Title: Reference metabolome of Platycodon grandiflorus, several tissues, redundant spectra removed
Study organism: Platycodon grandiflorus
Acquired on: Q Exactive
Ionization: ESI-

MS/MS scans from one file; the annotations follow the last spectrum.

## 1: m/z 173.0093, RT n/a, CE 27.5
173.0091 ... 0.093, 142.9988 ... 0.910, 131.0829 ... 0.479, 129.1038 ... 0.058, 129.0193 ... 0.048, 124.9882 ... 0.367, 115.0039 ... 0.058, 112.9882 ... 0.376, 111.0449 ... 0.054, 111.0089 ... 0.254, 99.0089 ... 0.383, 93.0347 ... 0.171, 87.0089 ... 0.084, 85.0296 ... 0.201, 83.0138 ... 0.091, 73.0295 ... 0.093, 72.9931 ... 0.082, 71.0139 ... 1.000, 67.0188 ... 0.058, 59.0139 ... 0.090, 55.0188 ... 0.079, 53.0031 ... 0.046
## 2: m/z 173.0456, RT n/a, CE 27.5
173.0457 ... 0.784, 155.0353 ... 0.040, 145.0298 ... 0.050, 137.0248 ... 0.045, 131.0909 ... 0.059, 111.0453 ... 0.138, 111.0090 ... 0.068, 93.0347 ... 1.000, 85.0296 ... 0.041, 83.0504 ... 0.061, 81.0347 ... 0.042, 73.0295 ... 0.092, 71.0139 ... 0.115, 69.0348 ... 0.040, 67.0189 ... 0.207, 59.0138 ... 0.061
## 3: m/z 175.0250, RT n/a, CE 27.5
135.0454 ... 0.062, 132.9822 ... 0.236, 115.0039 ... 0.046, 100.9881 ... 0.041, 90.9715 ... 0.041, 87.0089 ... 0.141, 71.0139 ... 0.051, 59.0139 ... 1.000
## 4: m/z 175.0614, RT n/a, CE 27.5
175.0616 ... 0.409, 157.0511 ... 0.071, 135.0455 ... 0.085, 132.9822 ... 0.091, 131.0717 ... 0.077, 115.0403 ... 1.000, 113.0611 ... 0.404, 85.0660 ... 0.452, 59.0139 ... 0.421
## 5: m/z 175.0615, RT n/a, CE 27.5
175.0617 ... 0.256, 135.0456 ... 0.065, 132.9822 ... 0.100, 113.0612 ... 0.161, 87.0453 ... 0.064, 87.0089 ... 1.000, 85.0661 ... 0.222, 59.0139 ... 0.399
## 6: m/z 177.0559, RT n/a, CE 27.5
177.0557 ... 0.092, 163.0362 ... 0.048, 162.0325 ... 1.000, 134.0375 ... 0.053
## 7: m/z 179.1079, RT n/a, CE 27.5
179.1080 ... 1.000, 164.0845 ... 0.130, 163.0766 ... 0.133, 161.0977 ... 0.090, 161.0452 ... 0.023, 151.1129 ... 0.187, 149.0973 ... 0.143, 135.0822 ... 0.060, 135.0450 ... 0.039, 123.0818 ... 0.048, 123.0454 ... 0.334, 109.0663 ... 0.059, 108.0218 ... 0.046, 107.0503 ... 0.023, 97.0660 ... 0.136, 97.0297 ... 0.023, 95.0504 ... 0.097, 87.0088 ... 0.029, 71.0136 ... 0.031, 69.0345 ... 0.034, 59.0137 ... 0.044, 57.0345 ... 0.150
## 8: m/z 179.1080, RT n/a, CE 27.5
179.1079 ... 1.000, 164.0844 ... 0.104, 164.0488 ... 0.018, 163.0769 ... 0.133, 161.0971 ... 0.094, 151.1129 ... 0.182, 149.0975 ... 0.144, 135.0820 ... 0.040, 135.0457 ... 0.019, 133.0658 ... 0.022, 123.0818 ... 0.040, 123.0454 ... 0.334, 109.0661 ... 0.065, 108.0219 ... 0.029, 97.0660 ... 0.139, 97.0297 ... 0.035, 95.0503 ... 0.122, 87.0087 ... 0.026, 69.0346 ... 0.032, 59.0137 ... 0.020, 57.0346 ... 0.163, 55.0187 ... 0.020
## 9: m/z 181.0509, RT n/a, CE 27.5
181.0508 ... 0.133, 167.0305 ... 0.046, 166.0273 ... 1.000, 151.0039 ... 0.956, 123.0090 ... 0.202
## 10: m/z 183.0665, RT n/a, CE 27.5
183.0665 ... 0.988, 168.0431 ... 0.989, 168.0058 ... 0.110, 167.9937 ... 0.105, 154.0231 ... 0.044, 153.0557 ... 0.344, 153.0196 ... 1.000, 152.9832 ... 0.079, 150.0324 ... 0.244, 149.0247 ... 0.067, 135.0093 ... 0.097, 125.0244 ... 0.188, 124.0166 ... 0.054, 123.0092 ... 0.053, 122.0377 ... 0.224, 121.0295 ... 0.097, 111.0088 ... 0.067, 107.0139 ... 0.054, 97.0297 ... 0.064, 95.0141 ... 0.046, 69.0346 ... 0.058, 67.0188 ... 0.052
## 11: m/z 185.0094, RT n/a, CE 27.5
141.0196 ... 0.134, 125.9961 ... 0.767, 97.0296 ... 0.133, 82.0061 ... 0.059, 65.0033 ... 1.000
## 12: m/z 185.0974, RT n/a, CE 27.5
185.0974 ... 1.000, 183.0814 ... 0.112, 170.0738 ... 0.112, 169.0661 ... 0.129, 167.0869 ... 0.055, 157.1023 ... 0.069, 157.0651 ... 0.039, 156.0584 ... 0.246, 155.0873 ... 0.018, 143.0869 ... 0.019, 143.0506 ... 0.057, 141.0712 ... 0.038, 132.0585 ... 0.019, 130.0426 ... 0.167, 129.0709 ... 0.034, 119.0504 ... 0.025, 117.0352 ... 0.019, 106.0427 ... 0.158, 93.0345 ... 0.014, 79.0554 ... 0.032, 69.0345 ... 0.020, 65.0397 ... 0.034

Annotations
1 (173.0093): The ion is C6H5O6-.
Annotated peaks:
173.0091 = C6H5O6- precursor
142.9988 = C5H3O5- (CH2O lost)
129.0193 = C5H5O4- (CO2 lost)
115.0039 = C4H3O4- (C2H2O2 lost)
112.9882 = C4HO4- (C2H4O2 lost)
111.0089 = C5H3O3- (CH2O3 lost)
99.0089 = C4H3O3- (C2H2O3 lost)
87.0089 = C3H3O3- (C3H2O3 lost)
85.0296 = C4H5O2- (C2O4 lost)
83.0138 = C4H3O2- (C2H2O4 lost)
73.0295 = C3H5O2- (C3O4 lost)
72.9931 = C2HO3-
71.0139 = C3H3O2-
67.0188 = C4H3O-
59.0139 = C2H3O2-
55.0188 = C3H3O-
53.0031 = C3HO-
2 (173.0456): Formula C7H10O5, ion [M-H]-. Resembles shikimic acid (OC1C(O)C=C(C(=O)O)CC1O) but not peak for peak; possibly an isomer.
Annotated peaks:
173.0457 = C7H9O5- precursor
137.0248 = C7H5O3- (2 H2O lost)
111.0453 = C6H7O2- (CH2O3 lost)
93.0347 = C6H5O- (CH4O4 lost)
85.0296 = C4H5O2- (C3H4O3 lost)
83.0504 = C5H7O- (C2H2O4 lost)
81.0347 = C5H5O- (C2H4O4 lost)
73.0295 = C3H5O2-
71.0139 = C3H3O2-
69.0348 = C4H5O-
59.0138 = C2H3O2-
3 (175.0250): Ion C6H7O6-, likely [M-H]- of C6H8O6; structure open.
Annotated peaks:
115.0039 = C4H3O4- (C2H4O2 lost)
100.9881 = C3HO4- (C3H6O2 lost)
87.0089 = C3H3O3- (C3H4O3 lost)
71.0139 = C3H3O2-
59.0139 = C2H3O2-
4 (175.0614): [M-H]-, C7H12O5, CC(C)C(O)(CC(=O)O)C(=O)O, 2-Isopropylmalic acid [level 2].
Annotated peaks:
175.0616 = C7H11O5- precursor
157.0511 = C7H9O4- (H2O lost)
131.0717 = C6H11O3- (CO2 lost)
115.0403 = C5H7O3- (*C(O)(C(=O)O)C(C)C)
113.0611 = C6H9O2- (CH2O3 lost)
85.0660 = C5H9O- (C2H2O4 lost)
59.0139 = C2H3O2- acetate or sugar cross-ring ion
5 (175.0615): Ion C7H11O5-, likely [M-H]- of C7H12O5; structure open.
Annotated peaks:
175.0617 = C7H11O5- precursor
113.0612 = C6H9O2- (CH2O3 lost)
87.0453 = C4H7O2- (C3H4O3 lost)
87.0089 = C3H3O3- (C4H8O2 lost)
85.0661 = C5H9O- (C2H2O4 lost)
59.0139 = C2H3O2-
Candidates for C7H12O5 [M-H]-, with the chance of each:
3-ethyl-2-hydroxy-2-methylbutanedioic acid, CCC(C(=O)O)C(C)(O)C(=O)O 0.24
4,5-dihydroxy-2-oxoheptanoic acid, CCC(O)C(O)CC(=O)C(=O)O 0.10
2-hydroxy-2,3,3-trimethylbutanedioic acid, CC(C)(C(=O)O)C(C)(O)C(=O)O 0.07
2-Isopropylmalic acid, CC(C)C(O)(CC(=O)O)C(=O)O 0.04
none of these 0.55
6 (177.0559): Level 3: related to the [M-H]- ion of IsoFerulic acid, COc1ccc(C=CC(=O)O)cc1O, with -O (-15.9949 Da). Ion C10H9O3-, neutral C10H10O3. Suggests one oxygen fewer (a deoxy form). The link is tentative.
Annotated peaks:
177.0557 = C10H9O3- precursor
162.0325 = C9H6O3-•
7 (179.1079): Ion C11H15O2-, likely [M-H]- of C11H16O2; structure open.
Annotated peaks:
179.1080 = C11H15O2- precursor
164.0845 = C10H12O2-•
163.0766 = C10H11O2- (CH4 lost)
161.0977 = C11H13O- (H2O lost)
151.1129 = C10H15O- (CO lost)
149.0973 = C10H13O- (CH2O lost)
135.0822 = C9H11O- (C2H4O lost)
135.0450 = C8H7O2- (C3H8 lost)
123.0818 = C8H11O- (C3H4O lost)
123.0454 = C7H7O2- (C4H8 lost)
109.0663 = C7H9O- (C4H6O lost)
108.0218 = C6H4O2-•
107.0503 = C7H7O- (C4H8O lost)
97.0660 = C6H9O- (C5H6O lost)
97.0297 = C5H5O2- (C6H10 lost)
95.0504 = C6H7O- (C5H8O lost)
71.0136 = C3H3O2-
69.0345 = C4H5O-
59.0137 = C2H3O2-
57.0345 = C3H5O-
8 (179.1080): Ion C11H15O2-, likely [M-H]- of C11H16O2; structure open.
Annotated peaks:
179.1079 = C11H15O2- precursor
164.0844 = C10H12O2-•
163.0769 = C10H11O2- (CH4 lost)
161.0971 = C11H13O- (H2O lost)
151.1129 = C10H15O- (CO lost)
149.0975 = C10H13O- (CH2O lost)
135.0820 = C9H11O- (C2H4O lost)
135.0457 = C8H7O2- (C3H8 lost)
133.0658 = C9H9O- (C2H6O lost)
123.0818 = C8H11O- (C3H4O lost)
123.0454 = C7H7O2- (C4H8 lost)
109.0661 = C7H9O- (C4H6O lost)
97.0660 = C6H9O- (C5H6O lost)
97.0297 = C5H5O2- (C6H10 lost)
95.0503 = C6H7O- (C5H8O lost)
69.0346 = C4H5O-
59.0137 = C2H3O2-
57.0346 = C3H5O-
55.0187 = C3H3O-
9 (181.0509): The ion is C9H9O4-.
Annotated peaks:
181.0508 = C9H9O4- precursor
166.0273 = C8H6O4-•
10 (183.0665): Ion C9H11O4-, likely [M-H]- of C9H12O4; structure open.
Annotated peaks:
183.0665 = C9H11O4- precursor
168.0431 = C8H8O4-•
153.0557 = C8H9O3- (CH2O lost)
153.0196 = C7H5O4- (C2H6 lost)
150.0324 = C8H6O3-•
149.0247 = C8H5O3- (CH6O lost)
125.0244 = C6H5O3- (C3H6O lost)
122.0377 = C7H6O2-•
121.0295 = C7H5O2- (C2H6O2 lost)
111.0088 = C5H3O3- (C4H8O lost)
97.0297 = C5H5O2- (C4H6O2 lost)
95.0141 = C5H3O2- (C4H8O2 lost)
69.0346 = C4H5O-
67.0188 = C4H3O-
Candidates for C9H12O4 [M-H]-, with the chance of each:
COc1cc(CO)cc(OC)c1O 0.13
none of these 0.87
11 (185.0094): Ion C7H5O6-, likely [M-H]- of C7H6O6; structure open.
Annotated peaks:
141.0196 = C6H5O4- (CO2 lost)
97.0296 = C5H5O2- (C2O4 lost)
65.0033 = C4HO-
Candidates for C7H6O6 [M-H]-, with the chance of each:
COc1cc(C(=O)O)oc1C(=O)O (in silico) 0.16
5-methoxycarbonyl-1,2-dioxine-4-carboxylic acid, COC(=O)C1=COOC=C1C(=O)O 0.06
none of these 0.78
12 (185.0974): Ion C13H13O-, likely [M-H]- of C13H14O; structure open.
Annotated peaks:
185.0974 = C13H13O- precursor
170.0738 = C12H10O-•
169.0661 = C12H9O- (CH4 lost)
167.0869 = C13H11- (H2O lost)
157.1023 = C12H13- (CO lost)
156.0584 = C11H8O-•
155.0873 = C12H11- (CH2O lost)
143.0869 = C11H11- (C2H2O lost)
143.0506 = C10H7O- (C3H6 lost)
141.0712 = C11H9- (C2H4O lost)
130.0426 = C9H6O-•
129.0709 = C10H9- (C3H4O lost)
119.0504 = C8H7O- (C5H6 lost)
117.0352 = C8H5O- (C5H8 lost)
106.0427 = C7H6O-•
93.0345 = C6H5O- (C7H8 lost)
79.0554 = C6H7-
69.0345 = C4H5O-
65.0397 = C5H5-
Candidates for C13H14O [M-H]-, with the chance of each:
CC=CC=CC=Cc1cccc(O)c1 (in silico) 0.11
2-[(1E,3E)-penta-1,3-dienyl]-2,3-dihydro-1-benzofuran, CC=CC=CC1Cc2ccccc2O1 0.09
4-[(1E,3Z)-hepta-1,3,5-trienyl]phenol, CC=CC=CC=Cc1ccc(O)cc1 0.06
CC=CC=CC=Cc1ccccc1O (in silico) 0.06
none of these 0.68
